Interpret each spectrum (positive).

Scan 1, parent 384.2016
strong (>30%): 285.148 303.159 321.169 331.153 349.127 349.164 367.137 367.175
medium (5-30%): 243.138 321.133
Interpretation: Peaks explained: 349.164 C19H25O6+, 331.153 C19H23O5+, 303.159 C18H23O4+. Likely formula C19H26O7 ([M+NH4]+, ion C19H30NO7+). Confidence 0.99. Retention 6.2 min.

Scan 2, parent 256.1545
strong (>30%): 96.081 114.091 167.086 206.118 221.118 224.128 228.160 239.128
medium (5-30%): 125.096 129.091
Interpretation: The ion is C13H22NO4+. Confidence 0.97. Retention 6.2 min.

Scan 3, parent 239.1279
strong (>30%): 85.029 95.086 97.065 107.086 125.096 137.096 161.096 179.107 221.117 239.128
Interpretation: The ion is C13H19O4+. Confidence 1.00. Retention 6.3 min.

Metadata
Source given for the study: environmental samples
MS platform: Q Exactive
Study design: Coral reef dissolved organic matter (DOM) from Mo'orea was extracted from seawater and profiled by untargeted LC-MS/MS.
Material: seawater DOM (PPL extract)
Method: Q Exactive LC-MS/MS, PPL extract
Setting: coral reef, Mo'orea
Data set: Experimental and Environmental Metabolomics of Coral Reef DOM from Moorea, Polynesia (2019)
